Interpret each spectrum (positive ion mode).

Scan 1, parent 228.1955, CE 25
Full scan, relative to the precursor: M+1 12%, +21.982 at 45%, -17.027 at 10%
81.0703 23 C6H9+
83.0859 36 C6H11+
95.0858 61 C7H11+
97.1014 28 C7H13+
109.1013 54 C8H13+
111.0805 14 C7H11O+
119.0855 14 C9H11+
133.1010 18 C10H13+ (C3H13NO2 lost)
137.0959 13
147.1164 13 C11H15+ (C2H11NO2 lost)
151.1478 16 C11H19+ (C2H7NO2 lost)
163.9651 13
168.9635 15
175.1478 100 C13H19+ (2 H2O + NH3 lost)
193.1584 55 C13H21O+ (H2O + NH3 lost)
210.1848 10 C13H24NO+ (H2O lost)
211.1691 19 C13H23O2+ (NH3 lost)
228.1961 23 C13H26NO2+ (precursor)
Interpretation: Composition C13H26NO2+; not identified further. Class: Fatty Acyls. Observed at 193 s.

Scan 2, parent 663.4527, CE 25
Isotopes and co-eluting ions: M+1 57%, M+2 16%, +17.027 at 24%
184.0733 7
439.2025 20 C26H32O4P+
495.2648 100 C30H40O4P+
551.3271 74 C34H48O4P+
607.3903 44 C38H56O4P+ (C4H8 lost)
Interpretation: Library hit: Tris(2,4-di-tert-butylphenyl)phosphate; C42H63O4P; [M+H]+; CC(C)(C)c1ccc(OP(=O)(Oc2ccc(C(C)(C)C)cc2C(C)(C)C)Oc2ccc(C(C)(C)C)cc2C(C)(C)C)c(C(C)(C)C)c1. Regioisomers cannot be ruled out by MS2. (Organic acids and derivatives > Organic phosphoric acids and derivatives). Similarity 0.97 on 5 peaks. Observed at 193 s.

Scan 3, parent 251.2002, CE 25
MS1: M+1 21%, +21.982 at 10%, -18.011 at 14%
79.0547 6 C6H7+
81.0703 10 C6H9+
93.0701 7 C7H9+
95.0858 12 C7H11+
97.0651 8 C6H9O+
107.0857 8 C8H11+
109.1013 9 C8H13+
113.0962 8 C7H13O+
119.0854 9 C9H11+
121.1013 13 C9H13+
127.1117 7 C8H15O+
133.1008 9 C10H13+
135.0803 11 C9H11O+
135.1167 9 C10H15+
191.1787 6 C14H23+ (C2H4O2 lost)
215.1791 23 C16H23+ (2 H2O lost)
233.1895 25 C16H25O+ (H2O lost)
251.2010 100 C16H27O2+ (precursor)
Interpretation: Composition C16H27O2+; not identified further. Observed at 193 s.

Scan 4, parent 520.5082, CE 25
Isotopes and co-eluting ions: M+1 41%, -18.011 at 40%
80.9480 7
83.0860 6 C6H11+
89.0599 10
90.9770 13
95.0858 7 C7H11+
97.1013 7 C7H13+
109.1012 5 C8H13+
121.1010 7 C9H13+
133.0854 9
184.0733 5
213.8664 7
252.2676 5
264.2681 71 C18H34N+
280.2633 35 C18H34NO+
282.2797 10 C18H36NO+
447.1460 6
502.4972 100 C34H64NO+ (H2O lost)
520.5104 82 C34H66NO2+ (precursor)
Interpretation: Lipid: Cer 18:1;O2/16:0 (C34H67NO3, [M+H-H2O]+). Observed at 196 s.

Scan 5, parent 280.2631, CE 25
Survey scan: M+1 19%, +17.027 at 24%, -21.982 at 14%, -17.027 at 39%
81.0703 13 C6H9+
82.9453 28
83.0859 7 C6H11+
90.9769 18
95.0857 15 C7H11+
97.1017 7 C7H13+
109.1012 10 C8H13+
123.1163 7 C9H15+
133.1010 6 C10H13+
137.1322 6 C10H17+
149.0237 8
150.0265 7
163.1477 7 C12H19+
216.9502 9
234.9604 13
245.2260 29 C18H29+ (H2O + NH3 lost)
263.2365 40 C18H31O+ (NH3 lost)
280.2632 100 C18H34NO+ (precursor)
Interpretation: Composition C18H34NO+; not identified further. Observed at 197 s.

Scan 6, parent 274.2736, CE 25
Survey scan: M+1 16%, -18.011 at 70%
90.9771 1
106.0864 1 C4H12NO2+
256.2630 1 C16H34NO+ (H2O lost)
274.2734 100 C16H36NO2+ (precursor)
Interpretation: Composition C16H36NO2+; not identified further. Observed at 198 s.
Ranked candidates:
0.30 Palmitic acid, CCCCCCCCCCCCCCCC(=O)O as [M+NH4]+
0.05 Lauryldiethanolamine, CCCCCCCCCCCCN(CCO)CCO as [M+H]+
0.65 something else

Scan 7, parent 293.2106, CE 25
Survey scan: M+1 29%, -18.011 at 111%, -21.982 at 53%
80.9478 7
81.0700 9 C6H9+
90.9769 32
95.0853 9 C7H11+
107.0855 5 C8H11+
109.1010 7 C8H13+
123.1164 6 C9H15+
135.0799 6 C9H11O+
135.1167 5 C10H15+
137.0590 5 C8H9O2+
145.1004 6 C11H13+
149.0222 6
163.1104 5
224.9263 15
247.2046 8
257.1885 9
275.1999 45 C18H27O2+ (H2O lost)
293.2097 100 C18H29O3+ (precursor)
Interpretation: Composition C18H29O3+; not identified further. Observed at 198 s.

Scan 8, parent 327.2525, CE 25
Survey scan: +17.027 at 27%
81.0704 25 C6H9+
83.0857 15 C6H11+
89.0600 22
95.0858 33 C7H11+
97.1016 21 C7H13+
109.1012 22 C8H13+
111.1168 11 C8H15+
113.0958 11 C7H13O+
123.1166 17 C9H15+
129.0542 12 C6H9O3+
129.9871 18
133.0851 19
135.1160 10 C10H15+
147.1162 10 C11H15+
217.1936 14
235.2061 12 C16H27O+ (C3H8O3 lost)
271.2252 28
327.2523 100 C19H35O4+ (precursor)
Interpretation: Composition C19H35O4+; not identified further. Observed at 198 s.

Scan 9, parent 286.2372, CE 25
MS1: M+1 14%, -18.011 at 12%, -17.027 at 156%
80.9482 6
81.0704 6 C6H9+
90.9768 4
95.0858 4 C7H11+
123.1169 5 C9H15+
127.1119 4
141.1272 18 C9H17O+
155.1424 11 C10H19O+
205.1944 7 C15H25+ (CH7NO3 lost)
215.1787 9 C16H23+ (H9NO3 lost)
222.8978 4
223.2055 14 C15H27O+ (CH5NO2 lost)
226.1795 9 C13H24NO2+ (C3H8O lost)
233.1899 16 C16H25O+ (2 H2O + NH3 lost)
240.9115 6
251.2001 100 C16H27O2+ (H2O + NH3 lost)
269.1772 4
269.2106 76 C16H29O3+ (NH3 lost)
Interpretation: Ion C16H32NO3+, likely [M+NH4]+ of C16H28O3; structure open. Observed at 199 s.

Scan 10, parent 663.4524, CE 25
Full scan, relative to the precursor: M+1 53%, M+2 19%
184.0731 7
383.1398 3 C22H24O4P+
439.2024 20 C26H32O4P+
449.2394 2
495.2651 100 C30H40O4P+
510.2936 2
551.3273 75 C34H48O4P+
595.2475 3
607.3901 45 C38H56O4P+ (C4H8 lost)
663.4557 12 C42H64O4P+ (precursor)
Interpretation: Tris(2,4-di-tert-butylphenyl)phosphate, C42H63O4P, [M+H]+, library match (level 2). SMILES CC(C)(C)c1ccc(OP(=O)(Oc2ccc(C(C)(C)C)cc2C(C)(C)C)Oc2ccc(C(C)(C)C)cc2C(C)(C)C)c(C(C)(C)C)c1. Compound class: Organic acids and derivatives / Organic phosphoric acids and derivatives. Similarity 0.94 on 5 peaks. Observed at 200 s.

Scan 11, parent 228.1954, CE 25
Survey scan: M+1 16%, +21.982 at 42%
81.0703 23 C6H9+
83.0859 29 C6H11+
93.0702 9 C7H9+
95.0858 62 C7H11+
97.1014 28 C7H13+
109.1013 53 C8H13+
111.0805 12 C7H11O+
119.0855 15 C9H11+
133.1010 19 C10H13+ (C3H13NO2 lost)
137.0958 10
147.1166 14 C11H15+ (C2H11NO2 lost)
151.1479 17 C11H19+ (C2H7NO2 lost)
163.9646 9
168.9632 11
175.1478 100 C13H19+ (2 H2O + NH3 lost)
193.1584 53 C13H21O+ (H2O + NH3 lost)
211.1686 19 C13H23O2+ (NH3 lost)
228.1962 27 C13H26NO2+ (precursor)
Interpretation: Composition C13H26NO2+; not identified further. Class: Fatty Acyls. Observed at 200 s.

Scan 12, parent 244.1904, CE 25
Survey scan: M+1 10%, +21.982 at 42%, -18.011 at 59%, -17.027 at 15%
81.0703 32 C6H9+
83.0860 35 C6H11+
95.0858 17 C7H11+
97.1015 38 C7H13+
107.0855 17 C8H11+
107.9670 23
111.0805 10 C7H11O+
111.1170 8 C8H15+
121.1013 19 C9H13+
163.1478 100 C12H19+ (CH7NO3 lost)
181.1583 96 C12H21O+ (CH5NO2 lost)
184.1336 8 C10H18NO2+ (C3H8O lost)
198.1845 12 C12H24NO+ (CH2O2 lost)
209.1537 9 C13H21O2+ (H2O + NH3 lost)
226.1799 24 C13H24NO2+ (H2O lost)
227.1268 9
227.1635 8 C13H23O3+ (NH3 lost)
244.1904 10 C13H26NO3+ (precursor)
Interpretation: Composition C13H26NO3+; not identified further. Observed at 200 s.

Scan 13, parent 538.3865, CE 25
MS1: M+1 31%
80.9481 4
86.0968 5 C5H12N+
90.9767 7
104.1072 81 C5H14NO+
167.0557 4
184.0730 100 C5H15NO4P+
214.0115 6 C4H9NO7P+
220.9336 6
262.9226 4
288.9218 5
299.0601 10
300.0611 5
301.0602 11
324.8913 3
417.0365 3
491.4377 4
520.3734 18
538.3790 46
Interpretation: LPC 19:0, C27H56NO7P, [M+H]+; lysophosphatidylcholine by its class-specific fragments. Observed at 200 s.

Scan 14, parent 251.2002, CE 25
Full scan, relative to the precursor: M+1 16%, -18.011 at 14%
81.0703 11 C6H9+
93.0704 7 C7H9+
95.0857 10 C7H11+
97.0652 7 C6H9O+
107.0857 8 C8H11+
109.1012 9 C8H13+
113.0961 8 C7H13O+
119.0855 8 C9H11+
121.1013 15 C9H13+
127.1115 7 C8H15O+
133.1011 10 C10H13+
135.0802 10 C9H11O+
135.1169 9 C10H15+
141.1272 6 C9H17O+
149.0956 6 C10H13O+
215.1791 24 C16H23+ (2 H2O lost)
233.1895 26 C16H25O+ (H2O lost)
251.2022 100 C16H27O2+ (precursor)
Interpretation: Composition C16H27O2+; not identified further. Observed at 201 s.

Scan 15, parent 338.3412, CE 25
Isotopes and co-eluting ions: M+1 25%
80.9482 4
81.0701 6 C6H9+
83.0860 10 C6H11+
85.1014 4 C6H13+
90.9767 4
95.0855 6 C7H11+
97.1014 10 C7H13+
100.0757 4 C5H10NO+
109.1011 6 C8H13+
111.1169 8 C8H15+
114.0912 4 C6H12NO+
121.1008 4 C9H13+
128.1068 4 C7H14NO+
135.1172 6 C10H15+
149.1321 5 C11H17+
303.3042 12 C22H39+ (H2O + NH3 lost)
321.3145 16 C22H41O+ (NH3 lost)
338.3409 100 C22H44NO+ (precursor)
Interpretation: Composition C22H44NO+; not identified further. Class: Fatty Acyls. Observed at 201 s.

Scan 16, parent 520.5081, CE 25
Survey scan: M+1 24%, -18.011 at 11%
81.0703 7 C6H9+
83.0860 7 C6H11+
89.0600 7
90.9770 12
95.0858 7 C7H11+
97.1015 7 C7H13+
121.1011 7 C9H13+
133.0854 10
135.1167 7 C10H15+
184.0729 7
213.8804 5
252.2671 6
264.2681 69 C18H34N+
280.2627 35 C18H34NO+
282.2786 10 C18H36NO+
309.2784 33 C20H37O2+
502.4971 100 C34H64NO+ (H2O lost)
520.5085 84 C34H66NO2+ (precursor)
Interpretation: Head-group and chain ions give ceramide: Cer 18:1;O2/16:0, C34H67NO3, [M+H-H2O]+. Observed at 203 s.

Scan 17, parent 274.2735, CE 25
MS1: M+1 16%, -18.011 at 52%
90.9769 1
106.0865 1 C4H12NO2+
256.2629 1 C16H34NO+ (H2O lost)
274.2734 100 C16H36NO2+ (precursor)
Interpretation: Composition C16H36NO2+; not identified further. Observed at 204 s.
Ranked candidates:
0.30 Palmitic acid, CCCCCCCCCCCCCCCC(=O)O as [M+NH4]+
0.07 Lauryldiethanolamine, CCCCCCCCCCCCN(CCO)CCO as [M+H]+
0.63 something else

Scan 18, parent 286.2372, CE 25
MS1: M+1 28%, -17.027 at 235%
80.9482 5
81.0703 5 C6H9+
90.9770 3
95.0857 4 C7H11+
113.0957 4
121.1012 5 C9H13+
127.1122 4
135.1169 4
141.1269 16 C9H17O+
155.1429 10 C10H19O+
205.1949 6 C15H25+ (CH7NO3 lost)
215.1792 9 C16H23+ (H9NO3 lost)
223.2051 12 C15H27O+ (CH5NO2 lost)
226.1797 34 C13H24NO2+ (C3H8O lost)
233.1891 14 C16H25O+ (2 H2O + NH3 lost)
240.9085 7
251.2000 100 C16H27O2+ (H2O + NH3 lost)
269.2105 75 C16H29O3+ (NH3 lost)
Interpretation: Composition C16H32NO3+; not identified further. Observed at 205 s.

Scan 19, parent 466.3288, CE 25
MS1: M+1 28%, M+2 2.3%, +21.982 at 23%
90.9770 3
155.0106 4
262.9222 3
294.3148 100 C20H40N+
312.3254 55 C20H42NO+
392.2913 10
448.3174 37
466.3281 54 C23H49NO6P+ (precursor)
Interpretation: Ion C23H49NO6P+, likely [M+H]+ of C23H48NO6P; structure open. Class: Glycerophospholipids. Observed at 206 s.

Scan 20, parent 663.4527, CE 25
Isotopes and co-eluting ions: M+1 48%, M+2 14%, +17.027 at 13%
184.0731 9
383.1383 2
439.2033 18 C26H32O4P+
495.2650 100 C30H40O4P+
551.3276 73 C34H48O4P+
607.3898 46 C38H56O4P+ (C4H8 lost)
663.4542 16 C42H64O4P+ (precursor)
Interpretation: [M+H]+, C42H63O4P, CC(C)(C)c1ccc(OP(=O)(Oc2ccc(C(C)(C)C)cc2C(C)(C)C)Oc2ccc(C(C)(C)C)cc2C(C)(C)C)c(C(C)(C)C)c1, Tris(2,4-di-tert-butylphenyl)phosphate [level 2]. Belongs to Organic phosphoric acids and derivatives. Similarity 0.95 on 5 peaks. Observed at 206 s.

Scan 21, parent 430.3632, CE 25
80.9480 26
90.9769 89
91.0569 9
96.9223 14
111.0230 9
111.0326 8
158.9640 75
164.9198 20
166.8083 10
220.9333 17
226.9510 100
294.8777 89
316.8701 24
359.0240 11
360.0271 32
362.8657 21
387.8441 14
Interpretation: No confident match or formula. Observed at 207 s.

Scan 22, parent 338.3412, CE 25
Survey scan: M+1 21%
80.9479 6
81.0701 7 C6H9+
83.0859 11 C6H11+
90.9769 6
95.0857 9 C7H11+
97.1014 16 C7H13+
109.1009 8 C8H13+
111.1171 9 C8H15+
114.0911 5 C6H12NO+
121.1013 6 C9H13+
123.1167 4 C9H15+
128.1068 4 C7H14NO+
135.1167 8 C10H15+
149.1320 6 C11H17+
163.1478 5 C12H19+
303.3037 18
321.3149 20 C22H41O+ (NH3 lost)
338.3408 100 C22H44NO+ (precursor)
Interpretation: Ion C22H44NO+, likely [M+H]+ of C22H43NO; structure open. Class: Fatty Acyls. Observed at 209 s.

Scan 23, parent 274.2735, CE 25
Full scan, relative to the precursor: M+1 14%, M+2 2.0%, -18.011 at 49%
90.9769 1
106.0864 1 C4H12NO2+
256.2629 1 C16H34NO+ (H2O lost)
274.2733 100 C16H36NO2+ (precursor)
Interpretation: Composition C16H36NO2+; not identified further. Observed at 210 s.
Ranked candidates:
0.30 Palmitic acid, CCCCCCCCCCCCCCCC(=O)O as [M+NH4]+
0.06 Lauryldiethanolamine, CCCCCCCCCCCCN(CCO)CCO as [M+H]+
0.64 something else

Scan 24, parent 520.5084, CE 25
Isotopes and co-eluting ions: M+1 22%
89.0600 7
90.9771 13
95.0858 9 C7H11+
133.0857 7
184.0729 9
264.2681 65 C18H34N+
280.2631 37 C18H34NO+
282.2781 12
309.2778 22
362.1861 23
363.1909 48
418.2499 20
419.2530 68
452.2767 11
470.2864 12
475.3174 66
502.4972 100 C34H64NO+ (H2O lost)
520.5093 84 C34H66NO2+ (precursor)
Interpretation: Cer 18:1;O2/16:0, C34H67NO3, [M+H-H2O]+; ceramide by its class-specific fragments. Observed at 211 s.

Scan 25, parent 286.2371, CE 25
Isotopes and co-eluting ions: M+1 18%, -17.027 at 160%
80.9482 5
81.0702 6 C6H9+
90.9769 5
95.0857 6 C7H11+
121.1010 5 C9H13+
123.1166 4
135.1164 4 C10H15+
141.1269 16 C9H17O+
155.1429 12 C10H19O+
205.1945 6 C15H25+ (CH7NO3 lost)
215.1792 10 C16H23+ (H9NO3 lost)
223.2051 12 C15H27O+ (CH5NO2 lost)
226.1799 8 C13H24NO2+ (C3H8O lost)
228.0371 4
233.1891 15
240.9101 7
251.1999 100 C16H27O2+ (H2O + NH3 lost)
269.2106 79 C16H29O3+ (NH3 lost)
Interpretation: Ion C16H32NO3+, likely [M+NH4]+ of C16H28O3; structure open. Observed at 212 s.

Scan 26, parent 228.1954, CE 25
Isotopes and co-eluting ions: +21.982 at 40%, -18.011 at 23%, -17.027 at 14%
81.0704 24 C6H9+
83.0859 31 C6H11+
90.9769 20
95.0857 68 C7H11+
97.1015 31 C7H13+
109.1013 56 C8H13+
111.0805 14 C7H11O+
119.0854 15 C9H11+
133.1010 17 C10H13+ (C3H13NO2 lost)
147.1166 18 C11H15+ (C2H11NO2 lost)
151.1480 13 C11H19+ (C2H7NO2 lost)
163.9641 25
168.9634 33
175.1478 100 C13H19+ (2 H2O + NH3 lost)
193.1584 53 C13H21O+ (H2O + NH3 lost)
210.1848 13 C13H24NO+ (H2O lost)
211.1688 25 C13H23O2+ (NH3 lost)
228.1963 34 C13H26NO2+ (precursor)
Interpretation: Composition C13H26NO2+; not identified further. Class: Fatty Acyls. Observed at 213 s.

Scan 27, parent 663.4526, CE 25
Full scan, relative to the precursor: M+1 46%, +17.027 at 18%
184.0732 5
439.2026 21 C26H32O4P+
495.2647 100 C30H40O4P+
551.3274 77 C34H48O4P+
607.3900 47 C38H56O4P+ (C4H8 lost)
663.4529 13 C42H64O4P+ (precursor)
Interpretation: C42H63O4P, seen as [M+H]+. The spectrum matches Tris(2,4-di-tert-butylphenyl)phosphate, CC(C)(C)c1ccc(OP(=O)(Oc2ccc(C(C)(C)C)cc2C(C)(C)C)Oc2ccc(C(C)(C)C)cc2C(C)(C)C)c(C(C)(C)C)c1 (MSI level 2). Stereochemistry is not determined. (Organic acids and derivatives / Organic phosphoric acids and derivatives). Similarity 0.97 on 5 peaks. Observed at 214 s.

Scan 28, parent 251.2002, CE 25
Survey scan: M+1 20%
81.0703 9 C6H9+
93.0701 8 C7H9+
95.0859 11 C7H11+
97.0650 6 C6H9O+
107.0857 7 C8H11+
109.1014 6 C8H13+
113.0962 7 C7H13O+
119.0855 8 C9H11+
121.1012 12 C9H13+
127.1116 8 C8H15O+
131.0856 5 C10H11+
133.1010 8 C10H13+
135.0800 9 C9H11O+
135.1167 7 C10H15+
149.0959 6 C10H13O+
215.1791 23 C16H23+ (2 H2O lost)
233.1896 22 C16H25O+ (H2O lost)
251.2003 100 C16H27O2+ (precursor)
Interpretation: Composition C16H27O2+; not identified further. Observed at 215 s.

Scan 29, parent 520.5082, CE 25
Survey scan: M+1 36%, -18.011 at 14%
83.0857 7 C6H11+
89.0596 7
90.9769 16
95.0856 8 C7H11+
97.1014 7 C7H13+
121.1012 7 C9H13+
133.0856 9
252.2687 7 C17H34N+
264.2680 74 C18H34N+
280.2627 39 C18H34NO+
282.2788 13 C18H36NO+
362.1868 27
363.1906 59
418.2510 23
419.2531 84
475.3154 76
502.4972 100 C34H64NO+ (H2O lost)
520.5094 94 C34H66NO2+ (precursor)
Interpretation: ceramide; Cer 18:1;O2/16:0; C34H67NO3; [M+H-H2O]+. Observed at 218 s.

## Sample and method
Organism or sample type: Homo sapiens
Instrument: ABI Sciex 6600 TripleTOF
Study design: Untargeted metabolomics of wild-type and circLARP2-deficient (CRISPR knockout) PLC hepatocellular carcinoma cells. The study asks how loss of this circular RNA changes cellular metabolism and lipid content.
Genotype: circLARP2 knockout
Material: Cultured cells
Strain: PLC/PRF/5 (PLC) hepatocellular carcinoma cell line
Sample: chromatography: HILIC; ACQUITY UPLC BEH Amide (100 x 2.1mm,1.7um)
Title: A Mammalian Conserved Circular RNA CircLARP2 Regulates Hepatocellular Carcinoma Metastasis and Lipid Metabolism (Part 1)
